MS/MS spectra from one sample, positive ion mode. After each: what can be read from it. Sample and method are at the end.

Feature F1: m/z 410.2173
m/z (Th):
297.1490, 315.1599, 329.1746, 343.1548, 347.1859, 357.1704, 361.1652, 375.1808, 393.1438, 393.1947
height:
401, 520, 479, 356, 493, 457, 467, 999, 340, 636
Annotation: Ion C21H32NO7+, likely [M+NH4]+ of C21H28O7; structure open. Eluted at 7.6 min.

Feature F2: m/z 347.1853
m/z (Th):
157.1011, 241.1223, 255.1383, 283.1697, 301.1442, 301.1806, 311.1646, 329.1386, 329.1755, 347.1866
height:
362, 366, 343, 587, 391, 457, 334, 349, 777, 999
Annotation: The ion is C20H27O5+. Eluted at 7.6 min.

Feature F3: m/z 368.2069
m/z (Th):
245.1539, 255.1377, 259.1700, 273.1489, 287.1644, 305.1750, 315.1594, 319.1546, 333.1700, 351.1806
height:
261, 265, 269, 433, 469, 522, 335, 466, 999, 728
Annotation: Ion C19H30NO6+, likely [M+NH4]+ of C19H26O6; structure open. Eluted at 7.6 min.

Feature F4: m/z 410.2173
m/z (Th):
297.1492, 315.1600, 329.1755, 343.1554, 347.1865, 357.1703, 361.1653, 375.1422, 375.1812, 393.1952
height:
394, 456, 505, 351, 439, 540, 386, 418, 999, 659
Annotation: Ion C21H32NO7+, likely [M+NH4]+ of C21H28O7; structure open. Eluted at 7.5 min.

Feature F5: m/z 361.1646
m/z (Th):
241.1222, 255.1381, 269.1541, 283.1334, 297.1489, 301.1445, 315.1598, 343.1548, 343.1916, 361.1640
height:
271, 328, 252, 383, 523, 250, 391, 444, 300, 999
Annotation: The ion is C20H25O6+. Eluted at 7.6 min.

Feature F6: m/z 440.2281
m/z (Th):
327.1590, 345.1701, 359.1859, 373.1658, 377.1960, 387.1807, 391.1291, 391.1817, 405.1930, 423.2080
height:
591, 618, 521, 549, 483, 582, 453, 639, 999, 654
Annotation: Ion C22H34NO8+, likely [M+NH4]+ of C22H30O8; structure open. Eluted at 7.7 min.

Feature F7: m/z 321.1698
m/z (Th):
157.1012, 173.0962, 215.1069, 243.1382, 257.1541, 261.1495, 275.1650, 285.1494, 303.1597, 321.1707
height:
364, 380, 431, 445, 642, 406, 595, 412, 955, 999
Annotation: The ion is C18H25O5+. Eluted at 7.5 min.

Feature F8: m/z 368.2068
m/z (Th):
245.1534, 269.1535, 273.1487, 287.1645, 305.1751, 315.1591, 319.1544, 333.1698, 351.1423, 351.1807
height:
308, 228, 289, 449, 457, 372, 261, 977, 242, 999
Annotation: Ion C19H30NO6+, likely [M+NH4]+ of C19H26O6; structure open. Eluted at 7.5 min.

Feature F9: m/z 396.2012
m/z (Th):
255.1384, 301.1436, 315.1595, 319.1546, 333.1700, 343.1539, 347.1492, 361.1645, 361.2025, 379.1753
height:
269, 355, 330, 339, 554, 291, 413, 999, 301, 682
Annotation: Ion C20H30NO7+, likely [M+NH4]+ of C20H26O7; structure open. Eluted at 7.6 min.

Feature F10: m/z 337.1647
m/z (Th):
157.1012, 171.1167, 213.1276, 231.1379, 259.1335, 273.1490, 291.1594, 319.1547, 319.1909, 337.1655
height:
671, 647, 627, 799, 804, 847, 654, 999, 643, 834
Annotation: Ion C18H25O6+, likely [M+H]+ of C18H24O6; structure open. Eluted at 7.6 min.

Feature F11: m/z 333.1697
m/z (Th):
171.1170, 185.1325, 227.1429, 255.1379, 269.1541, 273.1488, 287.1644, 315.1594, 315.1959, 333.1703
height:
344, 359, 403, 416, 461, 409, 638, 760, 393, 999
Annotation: The ion is C19H25O5+. Eluted at 7.6 min.

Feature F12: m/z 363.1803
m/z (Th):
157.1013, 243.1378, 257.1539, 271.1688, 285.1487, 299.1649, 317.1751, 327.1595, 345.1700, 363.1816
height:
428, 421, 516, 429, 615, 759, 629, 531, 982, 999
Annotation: The ion is C20H27O6+. Eluted at 7.6 min.

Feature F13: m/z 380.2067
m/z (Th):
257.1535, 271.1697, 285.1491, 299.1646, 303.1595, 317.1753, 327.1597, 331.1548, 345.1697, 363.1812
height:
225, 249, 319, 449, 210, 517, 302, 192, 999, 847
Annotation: Ion C20H30NO6+, likely [M+NH4]+ of C20H26O6; structure open. Eluted at 7.7 min.

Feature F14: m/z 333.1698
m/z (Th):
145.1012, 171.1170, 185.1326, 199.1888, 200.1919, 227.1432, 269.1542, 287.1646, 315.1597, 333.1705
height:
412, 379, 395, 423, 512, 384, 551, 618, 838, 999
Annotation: The ion is C19H25O5+. Eluted at 7.5 min.

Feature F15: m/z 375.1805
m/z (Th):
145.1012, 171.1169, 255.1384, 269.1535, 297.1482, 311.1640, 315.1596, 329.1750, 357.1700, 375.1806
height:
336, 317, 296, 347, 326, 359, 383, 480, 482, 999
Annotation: The ion is C21H27O6+. Eluted at 7.7 min.

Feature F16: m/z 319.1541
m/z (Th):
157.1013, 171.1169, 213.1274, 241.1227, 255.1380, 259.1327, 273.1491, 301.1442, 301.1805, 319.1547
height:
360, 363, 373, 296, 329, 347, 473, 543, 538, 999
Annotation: The ion is C18H23O5+. Eluted at 7.5 min.

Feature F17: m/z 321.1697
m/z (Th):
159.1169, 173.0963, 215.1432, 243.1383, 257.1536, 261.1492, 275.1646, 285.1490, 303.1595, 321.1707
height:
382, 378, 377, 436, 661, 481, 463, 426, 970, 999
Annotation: Ion C18H25O5+, likely [M+H]+ of C18H24O5; structure open. Eluted at 7.6 min.

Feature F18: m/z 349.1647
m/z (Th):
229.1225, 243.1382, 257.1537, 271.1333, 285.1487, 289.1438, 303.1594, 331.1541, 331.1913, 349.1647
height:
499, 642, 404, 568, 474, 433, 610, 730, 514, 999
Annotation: The ion is C19H25O6+. Eluted at 7.5 min.

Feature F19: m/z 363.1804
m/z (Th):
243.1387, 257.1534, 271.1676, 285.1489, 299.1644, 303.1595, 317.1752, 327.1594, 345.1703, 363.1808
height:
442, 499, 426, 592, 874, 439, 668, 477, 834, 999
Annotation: Ion C20H27O6+, likely [M+H]+ of C20H26O6; structure open. Eluted at 7.5 min.

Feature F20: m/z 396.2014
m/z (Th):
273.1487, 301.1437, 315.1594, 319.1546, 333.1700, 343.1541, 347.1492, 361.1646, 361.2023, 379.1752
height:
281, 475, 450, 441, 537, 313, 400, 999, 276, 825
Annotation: Ion C20H30NO7+, likely [M+NH4]+ of C20H26O7; structure open. Eluted at 7.5 min.

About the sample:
Source given for the study: environmental samples
MS platform: Q Exactive
Preparation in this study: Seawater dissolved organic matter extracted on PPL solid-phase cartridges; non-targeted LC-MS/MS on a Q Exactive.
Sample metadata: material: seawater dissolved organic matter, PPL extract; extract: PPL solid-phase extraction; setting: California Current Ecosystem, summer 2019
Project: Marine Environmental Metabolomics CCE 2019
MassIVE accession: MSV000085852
